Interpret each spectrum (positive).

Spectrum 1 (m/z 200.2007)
Big peaks, over 33% at m/z 200.2007 [C12H26NO+ (precursor)].
Mid-size peaks, 8 to 33% at m/z 88.0756 [C4H10NO+]	130.1589 [C8H20N+]	144.1382 [C8H18NO+].
Small peaks, up to 8% at m/z 57.0700 [C4H9+]	70.0650 [C4H8N+]	71.0491 [C4H7O+]	74.0963 [C4H12N+].
Assignment: Likely formula C12H25NO ([M+H]+, ion C12H26NO+). RT = 6.9 min.
Ranked candidates for C12H25NO [M+H]+: N,N-dibutylbutanamide, CCCCN(CCCC)C(=O)CCC: 0.47 | none of these: 0.53

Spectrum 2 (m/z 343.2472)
Big peaks, over 33% at m/z 67.0542 [C5H7+]	81.0698 [C6H9+]	95.0855 [C7H11+]	275.2000 [C18H27O2+]	293.2107 [C18H29O3+].
Mid-size peaks, 8 to 33% at m/z 55.0545 [C4H7+]	69.0698 [C5H9+]	79.0540 [C6H7+]	83.0853 [C6H11+]	93.0697 [C7H9+]	97.1010 [C7H13+]	107.0856 [C8H11+]	109.1012 [C8H13+]	121.1012 [C9H13+]	131.0856 [C10H11+]	133.1008 [C10H13+]	135.1168 [C10H15+]	147.1167 [C11H15+]	149.0959 [C10H13O+]	153.0911 [C9H13O2+]	167.1065 [C10H15O2+]	247.2056 [C17H27O+]	265.2157 [C17H29O2+]	279.2317 [C18H31O2+]	325.2375 [C19H33O4+].
Small peaks, up to 8% at m/z 71.0491 [C4H7O+]	97.0647 [C6H9O+]	105.0697 [C8H9+]	119.0853 [C9H11+]	123.1168 [C9H15+]	139.1115 [C9H15O+]	145.1008 [C11H13+]	203.1272 [C10H19O4+]	217.1433 [C11H21O4+]	257.1898 [C18H25O+]	343.2496 [C19H35O5+ (precursor)].
Assignment: Likely formula C19H34O5 ([M+H]+, ion C19H35O5+). RT = 6.9 min.
Ranked candidates for C19H34O5 [M+H]+: 13-Hydroxy-9-methoxy-10-oxo-11-octadecenoic acid, CCCCCC(O)C=CC(=O)C(CCCCCCCC(=O)O)OC: 0.09 | none of these: 0.91

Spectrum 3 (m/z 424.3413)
Big peaks, over 33% at m/z 85.0283 [C4H5O2+]	424.3413 [C25H46NO4+ (precursor)].
Mid-size peaks, 8 to 33% at m/z 60.0809 [C3H10N+].
Small peaks, up to 8% at m/z 55.0544 [C4H7+]	69.0698 [C5H9+]	81.0698 [C6H9+].
Assignment: Composition C25H46NO4+; not identified further. Likely class: Fatty Acyls. RT = 6.9 min

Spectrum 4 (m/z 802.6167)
Big peaks, over 33% at m/z 355.2622 [C24H35O2+]	356.2657	357.2780 [C24H37O2+]	373.2729 [C24H37O3+].
Mid-size peaks, 8 to 33% at m/z 67.0543 [C5H7+]	81.0698 [C6H9+]	93.0698 [C7H9+]	95.0854 [C7H11+]	105.0698 [C8H9+]	107.0853 [C8H11+]	109.1012 [C8H13+]	119.0853 [C9H11+]	121.1011 [C9H13+]	133.1010 [C10H13+]	135.1167 [C10H15+]	145.1006 [C11H13+]	147.1168 [C11H15+]	149.1324 [C11H17+]	159.1169 [C12H15+]	358.2809	374.2764	375.2880 [C24H39O3+].
Small peaks, up to 8% at m/z 55.0543 [C4H7+]	79.0542 [C6H7+]	83.0854 [C6H11+]	161.1324 [C12H17+]	183.1168 [C14H15+]	185.1320 [C14H17+]	199.1479 [C15H19+]	213.1632 [C16H21+]	215.1799 [C16H23+]	227.1786 [C17H23+]	239.1788 [C18H23+]	247.1686 [C16H23O2+]	339.2668 [C24H35O+]	410.3249 [C24H44NO4+].
Assignment: Composition C48H84NO8+; not identified further. Another ion of the same compound would help confirm this. RT = 6.8 min

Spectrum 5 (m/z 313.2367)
Big peaks, over 33% at m/z 295.2263 [C18H31O3+].
Mid-size peaks, 8 to 33% at m/z 55.0544 [C4H7+]	67.0542 [C5H7+]	69.0698 [C5H9+]	71.0854 [C5H11+]	81.0697 [C6H9+]	93.0698 [C7H9+]	95.0854 [C7H11+]	109.1010 [C8H13+]	151.1116 [C10H15O+]	277.2156 [C18H29O2+].
Small peaks, up to 8% at m/z 79.0541 [C6H7+]	81.0333	83.0489 [C5H7O+]	95.0490 [C6H7O+]	99.0803 [C6H11O+]	107.0854 [C8H11+]	119.0853 [C9H11+]	121.1010 [C9H13+]	137.0959 [C9H13O+].
Assignment: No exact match. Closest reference: FA 18:2;O3 ([M+H-H2O]+ 311.2217), shifted by +2.0157 (+H2). That gives C18H33O4+. The link is tentative. RT = 6.9 min

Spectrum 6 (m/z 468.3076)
Big peaks, over 33% at m/z 86.0963 [C5H12N+]	104.1068 [C5H14NO+]	184.0731 [C5H15NO4P+]	397.3088 [C20H46O5P+]	415.3199	468.3075 [C22H47NO7P+ (precursor)].
Mid-size peaks, 8 to 33% at m/z 60.0809 [C3H10N+]	81.0697 [C6H9+]	95.0854 [C7H11+]	124.9997 [C2H6O4P+]	145.1012 [C11H13+]	159.1167 [C12H15+].
Small peaks, up to 8% at m/z 55.0544 [C4H7+]	57.0700 [C4H9+]	67.0542 [C5H7+]	71.0728	85.0282 [C4H5O2+]	93.0697 [C7H9+]	97.1010 [C7H13+]	98.9839 [H4O4P+]	105.0697 [C8H9+]	107.0853 [C8H11+]	109.1011 [C8H13+]	119.0855 [C9H11+]	121.1010 [C9H13+]	131.0854 [C10H11+]	133.1012 [C10H13+]	147.1167 [C11H15+]	157.1011 [C12H13+]	161.1324 [C12H17+]	199.1482 [C15H19+]	213.1636 [C16H21+]	450.2974 [C22H45NO6P+].
Assignment: lysophosphatidylcholine; LPC 14:0; C22H46NO7P; [M+H]+. RT = 6.9 min

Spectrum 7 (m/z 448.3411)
Big peaks, over 33% at m/z 85.0283 [C4H5O2+]	448.3411 [C27H46NO4+ (precursor)].
Mid-size peaks, 8 to 33% at m/z 60.0809 [C3H10N+]	67.0542 [C5H7+]	79.0540 [C6H7+]	81.0699 [C6H9+]	93.0699 [C7H9+]	95.0854 [C7H11+]	104.1068.
Small peaks, up to 8% at m/z 55.0545 [C4H7+]	57.0335 [C3H5O+]	69.0699 [C5H9+]	105.0697 [C8H9+]	107.0852 [C8H11+]	109.1008 [C8H13+]	119.0853 [C9H11+]	121.1008 [C9H13+]	144.1015 [C7H14NO2+].
Assignment: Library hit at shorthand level: CAR 20:4 | C27H45NO4 | [M+H]+. Compound class: acylcarnitine. RT = 6.9 min

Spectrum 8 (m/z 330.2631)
Big peaks, over 33% at m/z 295.2263 [C18H31O3+].
Mid-size peaks, 8 to 33% at m/z 67.0542 [C5H7+]	71.0855 [C5H11+]	81.0698 [C6H9+]	93.0698 [C7H9+]	95.0854 [C7H11+]	277.2158 [C18H29O2+].
Small peaks, up to 8% at m/z 55.0544 [C4H7+]	69.0699 [C5H9+]	79.0540 [C6H7+]	95.0489 [C6H7O+]	99.0803 [C6H11O+]	107.0855 [C8H11+]	109.1010 [C8H13+]	121.1011 [C9H13+]	151.1115 [C10H15O+].
Assignment: Composition C18H36NO4+; not identified further. RT = 6.9 min

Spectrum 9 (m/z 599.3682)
Big peaks, over 33% at m/z 146.0598 [C9H8NO+]	192.0653 [C10H10NO3+].
Mid-size peaks, 8 to 33% at m/z 174.0547 [C10H8NO2+]	355.2622 [C24H35O2+].
Assignment: Likely formula C34H47NO7 ([M+NH4]+, ion C34H51N2O7+). Likely class: Steroids and steroid derivatives. RT = 6.9 min.
Ranked candidates for C34H47NO7 [M+NH4]+: CC(CCC(=O)O)C1CCC2C3C(O)CC4CC(OC(=O)CC5C(=O)Nc6ccccc65)CCC4(C)C3CC(O)C12C (in silico): 0.15 | none of these: 0.85

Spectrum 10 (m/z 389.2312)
Big peaks, over 33% at m/z 67.0543 [C5H7+]	81.0697 [C6H9+]	93.0697 [C7H9+]	95.0854 [C7H11+]	107.0855 [C8H11+]	109.1011 [C8H13+]	123.1167 [C9H15+]	126.0218	167.0701 [C9H11O3+]	223.1685 [C14H23O2+].
Mid-size peaks, 8 to 33% at m/z 55.0544 [C4H7+]	69.0699 [C5H9+]	71.0490 [C4H7O+]	79.0541 [C6H7+]	95.0488 [C6H7O+]	99.0440 [C5H7O2+]	105.0697 [C8H9+]	106.0732	119.0855 [C9H11+]	121.1011 [C9H13+]	133.1009 [C10H13+]	145.1010 [C11H13+]	147.1167 [C11H15+]	149.0954 [C10H13O+]	149.1324 [C11H17+]	151.1117 [C10H15O+]	177.1628 [C13H21+]	187.1475 [C14H19+]	205.0855 [C12H13O3+]	205.1581 [C14H21O+]	215.1071 [C14H15O2+]	221.1166 [C13H17O3+]	233.1169 [C14H17O3+]	353.2106 [C23H29O3+]	371.2196	389.2277 [C23H33O5+ (precursor)].
Assignment: Composition C23H33O5+; not identified further. RT = 6.9 min

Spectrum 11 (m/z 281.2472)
Big peaks, over 33% at m/z 55.0544 [C4H7+]	67.0542 [C5H7+]	69.0699 [C5H9+]	81.0698 [C6H9+]	83.0854 [C6H11+]	95.0854 [C7H11+]	97.1011 [C7H13+]	107.0854 [C8H11+]	109.1011 [C8H13+]	133.0647	281.2473 [C18H33O2+ (precursor)].
Mid-size peaks, 8 to 33% at m/z 57.0337	57.0701 [C4H9+]	69.0335	71.0854 [C5H11+]	79.0541 [C6H7+]	93.0698 [C7H9+]	97.0648 [C6H9O+]	105.0698 [C8H9+]	111.0802	111.1167 [C8H15+]	119.0855 [C9H11+]	121.1011 [C9H13+]	123.1168 [C9H15+]	125.1324	133.1010 [C10H13+]	135.0804	135.1167 [C10H15+]	137.0957	147.1167 [C11H15+]	149.1322 [C11H17+]	161.1320	163.1480 [C12H19+]	175.1482	245.2259 [C18H29+]	263.2365 [C18H31O+].
Assignment: Level 3: C18H32O2 | [M+H]+ | FA 18:2 or isomer. Compound class: fatty acid. RT = 6.9 min

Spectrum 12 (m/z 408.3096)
Big peaks, over 33% at m/z 337.2517 [C24H33O+]	355.2622 [C24H35O2+]	373.2727 [C24H37O3+].
Mid-size peaks, 8 to 33% at m/z 107.0853 [C8H11+]	119.0854 [C9H11+]	133.1013 [C10H13+]	147.1163 [C11H15+]	159.1166 [C12H15+]	213.1639 [C16H21+]	408.3092 [C24H42NO4+ (precursor)].
Small peaks, up to 8% at m/z 67.0542 [C5H7+]	81.0698 [C6H9+]	91.0541 [C7H7+]	93.0700 [C7H9+]	95.0855 [C7H11+]	105.0700 [C8H9+]	109.1011 [C8H13+]	121.1015 [C9H13+]	131.0851 [C10H11+]	135.1166 [C10H15+]	145.1009 [C11H13+]	157.1008 [C12H13+]	161.1320 [C12H17+]	171.1168 [C13H15+]	173.1324 [C13H17+]	185.1321 [C14H17+]	199.1477 [C15H19+]	227.1792	319.2422 [C24H31+].
Assignment: Composition C24H42NO4+; not identified further. Likely class: Steroids and steroid derivatives. RT = 6.9 min.
Ranked candidates for C24H38O4 [M+NH4]+: Apocholic acid, CC(CCC(=O)O)C1CCC2=C3CCC4CC(O)CCC4(C)C3CC(O)C21C: 0.37 | 7alpha-hydroxy-3-oxo-5beta-cholan-24-oate, CC(CCC(=O)O)C1CCC2C3C(O)CC4CC(=O)CCC4(C)C3CCC12C: 0.07 | none of these: 0.56

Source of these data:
Organism or sample type: Mus musculus
MS platform: Q Exactive
Study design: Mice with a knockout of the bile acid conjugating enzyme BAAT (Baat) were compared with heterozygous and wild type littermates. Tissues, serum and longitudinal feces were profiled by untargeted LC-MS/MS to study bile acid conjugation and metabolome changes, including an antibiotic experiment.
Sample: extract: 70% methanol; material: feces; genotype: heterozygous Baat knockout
Dataset: BAAT knockout mouse metabolome
